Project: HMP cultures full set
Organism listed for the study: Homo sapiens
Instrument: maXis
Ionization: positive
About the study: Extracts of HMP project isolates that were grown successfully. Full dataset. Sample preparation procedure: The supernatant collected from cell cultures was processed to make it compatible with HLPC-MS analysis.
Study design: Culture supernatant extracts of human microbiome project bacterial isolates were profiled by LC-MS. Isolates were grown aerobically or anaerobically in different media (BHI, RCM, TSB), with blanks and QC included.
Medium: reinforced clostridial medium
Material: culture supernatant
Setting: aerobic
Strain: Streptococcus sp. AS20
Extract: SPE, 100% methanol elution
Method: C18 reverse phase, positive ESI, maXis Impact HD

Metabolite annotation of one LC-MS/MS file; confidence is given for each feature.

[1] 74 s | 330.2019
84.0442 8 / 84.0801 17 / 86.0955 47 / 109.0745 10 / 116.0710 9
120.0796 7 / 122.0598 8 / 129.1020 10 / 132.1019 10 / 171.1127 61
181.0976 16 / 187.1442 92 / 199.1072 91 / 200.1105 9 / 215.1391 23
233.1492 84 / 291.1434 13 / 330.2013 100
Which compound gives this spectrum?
Likely formula C15H27N3O5 ([M+H]+, ion C15H28N3O5+). Estimated probability 0.96.

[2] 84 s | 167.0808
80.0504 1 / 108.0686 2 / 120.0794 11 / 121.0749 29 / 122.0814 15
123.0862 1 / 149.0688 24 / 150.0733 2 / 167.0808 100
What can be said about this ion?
Likely formula C8H10N2O2 ([M+H]+, ion C8H11N2O2+). Estimated probability 0.98.

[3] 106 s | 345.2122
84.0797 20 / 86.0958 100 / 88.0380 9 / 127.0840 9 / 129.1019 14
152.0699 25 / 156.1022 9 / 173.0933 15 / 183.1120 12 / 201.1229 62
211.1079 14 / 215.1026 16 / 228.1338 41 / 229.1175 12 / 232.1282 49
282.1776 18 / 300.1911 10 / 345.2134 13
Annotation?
Likely formula C15H28N4O5 ([M+H]+, ion C15H29N4O5+). Estimated probability 0.93.

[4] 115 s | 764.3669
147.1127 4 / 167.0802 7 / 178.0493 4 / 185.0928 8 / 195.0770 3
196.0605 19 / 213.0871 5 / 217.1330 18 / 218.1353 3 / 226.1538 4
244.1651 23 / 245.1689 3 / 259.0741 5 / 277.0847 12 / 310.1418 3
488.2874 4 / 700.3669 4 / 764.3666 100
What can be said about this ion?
Likely formula C35H53N7O10S ([M+H]+, ion C35H54N7O10S+). Class: Polypeptides. Estimated probability 0.93.
Candidates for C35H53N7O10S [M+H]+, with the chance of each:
CS(=O)CCC(NC(=O)C(N)CCC(=O)O)C(=O)N1CCCC1C(=O)NC(Cc1ccccc1)C(=O)N1CCCC1C(=O)NC(CCCCN)C(=O)O (in silico), p=0.23
other, p=0.77

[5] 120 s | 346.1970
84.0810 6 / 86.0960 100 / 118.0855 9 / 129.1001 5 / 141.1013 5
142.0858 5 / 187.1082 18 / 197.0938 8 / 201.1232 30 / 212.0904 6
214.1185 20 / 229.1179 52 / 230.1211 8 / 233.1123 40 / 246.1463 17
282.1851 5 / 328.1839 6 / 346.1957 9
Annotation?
Likely formula C15H27N3O6 ([M+H]+, ion C15H28N3O6+). Estimated probability 0.94.
Candidates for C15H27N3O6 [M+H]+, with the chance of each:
Leu-Asp-Val, CC(C)CC(N)C(=O)NC(CC(=O)O)C(=O)NC(C(=O)O)C(C)C, p=0.21
Ile-Asp-Val, CCC(C)C(N)C(=O)NC(CC(=O)O)C(=O)NC(C(=O)O)C(C)C, p=0.04
other, p=0.75

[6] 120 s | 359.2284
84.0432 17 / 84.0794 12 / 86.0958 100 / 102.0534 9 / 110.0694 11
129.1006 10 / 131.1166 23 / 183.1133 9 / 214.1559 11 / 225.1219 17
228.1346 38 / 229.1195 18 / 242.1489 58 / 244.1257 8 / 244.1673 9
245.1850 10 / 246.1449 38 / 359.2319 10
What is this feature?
Likely formula C16H30N4O5 ([M+H]+, ion C16H31N4O5+). Class: Carboxylic acids and derivatives. Estimated probability 0.94.
Candidates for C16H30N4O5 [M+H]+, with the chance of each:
Ile-Gln-Val, CCC(C)C(N)C(=O)NC(CCC(N)=O)C(=O)NC(C(=O)O)C(C)C, p=0.18
Leu-Gln-Val, CC(C)CC(N)C(=O)NC(CCC(N)=O)C(=O)NC(C(=O)O)C(C)C, p=0.11
other, p=0.71

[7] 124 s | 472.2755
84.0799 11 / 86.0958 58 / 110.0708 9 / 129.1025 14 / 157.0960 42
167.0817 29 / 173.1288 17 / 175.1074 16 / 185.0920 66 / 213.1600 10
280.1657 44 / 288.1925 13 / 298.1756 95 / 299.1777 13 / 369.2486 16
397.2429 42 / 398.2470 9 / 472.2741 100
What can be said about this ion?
Likely formula C21H37N5O7 ([M+H]+, ion C21H38N5O7+). Estimated probability 0.93.

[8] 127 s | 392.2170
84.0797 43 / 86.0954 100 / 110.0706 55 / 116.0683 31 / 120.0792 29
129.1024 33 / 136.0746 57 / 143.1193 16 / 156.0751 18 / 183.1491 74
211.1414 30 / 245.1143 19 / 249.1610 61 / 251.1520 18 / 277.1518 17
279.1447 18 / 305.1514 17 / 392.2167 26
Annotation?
Likely formula C20H29N3O5 ([M+H]+, ion C20H30N3O5+). Estimated probability 0.94.
Candidates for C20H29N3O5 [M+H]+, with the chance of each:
Leu-Tyr-Pro, CC(C)CC(N)C(=O)NC(Cc1ccc(O)cc1)C(=O)N1CCCC1C(=O)O, p=0.10
Ile-Tyr-Pro, CCC(C)C(N)C(=O)NC(Cc1ccc(O)cc1)C(=O)N1CCCC1C(=O)O, p=0.04
other, p=0.86

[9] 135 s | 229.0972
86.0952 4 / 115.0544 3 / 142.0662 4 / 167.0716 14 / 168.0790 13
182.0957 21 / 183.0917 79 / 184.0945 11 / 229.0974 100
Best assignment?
Likely formula C13H12N2O2 ([M+H]+, ion C13H13N2O2+). Estimated probability 0.88.

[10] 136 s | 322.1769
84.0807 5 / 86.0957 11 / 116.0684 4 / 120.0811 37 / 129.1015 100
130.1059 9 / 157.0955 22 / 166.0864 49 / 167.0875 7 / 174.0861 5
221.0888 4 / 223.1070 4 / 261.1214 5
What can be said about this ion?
Likely formula C16H23N3O4 ([M+H]+, ion C16H24N3O4+). Estimated probability 0.96.

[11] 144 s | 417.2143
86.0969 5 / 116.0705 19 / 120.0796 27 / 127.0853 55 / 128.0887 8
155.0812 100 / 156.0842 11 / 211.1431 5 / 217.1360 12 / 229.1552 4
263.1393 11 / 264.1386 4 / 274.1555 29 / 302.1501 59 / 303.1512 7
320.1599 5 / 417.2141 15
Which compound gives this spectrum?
Likely formula C21H28N4O5 ([M+H]+, ion C21H29N4O5+). Class: Polypeptides. Estimated probability 0.97.
Candidates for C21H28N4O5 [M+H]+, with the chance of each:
NCC(=O)N1CCCC1C(=O)NC(Cc1ccccc1)C(=O)N1CCCC1C(=O)O (in silico), p=0.16
other, p=0.84

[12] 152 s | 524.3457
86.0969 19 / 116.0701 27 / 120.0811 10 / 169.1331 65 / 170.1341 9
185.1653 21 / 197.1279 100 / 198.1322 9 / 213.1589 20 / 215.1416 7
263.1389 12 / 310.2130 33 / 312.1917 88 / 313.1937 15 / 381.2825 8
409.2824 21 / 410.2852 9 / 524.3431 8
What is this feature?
Likely formula C26H45N5O6 ([M+H]+, ion C26H46N5O6+). Class: Polypeptides. Estimated probability 0.97.
Candidates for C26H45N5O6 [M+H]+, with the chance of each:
CC(C)CC(NC(=O)C(N)C(C)C)C(=O)N1CCCC1C(=O)NC(C(=O)N1CCCC1C(=O)O)C(C)C, p=0.45
CCC(C)C(NC(=O)C(N)C(C)C)C(=O)N1CCCC1C(=O)NC(C(=O)N1CCCC1C(=O)O)C(C)C (in silico), p=0.05
other, p=0.50

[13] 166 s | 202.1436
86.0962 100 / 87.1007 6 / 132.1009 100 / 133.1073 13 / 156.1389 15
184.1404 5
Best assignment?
Likely formula C10H19NO3 ([M+H]+, ion C10H20NO3+). Class: Carboxylic acids and derivatives. Estimated probability 0.98.

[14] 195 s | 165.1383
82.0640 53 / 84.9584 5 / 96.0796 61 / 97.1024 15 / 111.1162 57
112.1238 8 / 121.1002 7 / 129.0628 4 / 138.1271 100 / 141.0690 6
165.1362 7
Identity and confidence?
Likely formula C10H16N2 ([M+H]+, ion C10H17N2+). Estimated probability 0.95.
Candidates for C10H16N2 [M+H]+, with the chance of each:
2,5-diisocyano-2,5-dimethylhexane, [C-]#[N+]C(C)(C)CCC(C)(C)[N+]#[C-], p=0.30
1,8-diisocyanooctane, [C-]#[N+]CCCCCCCC[N+]#[C-], p=0.15
2,2,5,5-tetramethylhexanedinitrile, CC(C)(C#N)CCC(C)(C)C#N, p=0.11
2,5-diisocyano-2,4-dimethylhexane, [C-]#[N+]C(C)C(C)CC(C)(C)[N+]#[C-], p=0.05
other, p=0.39
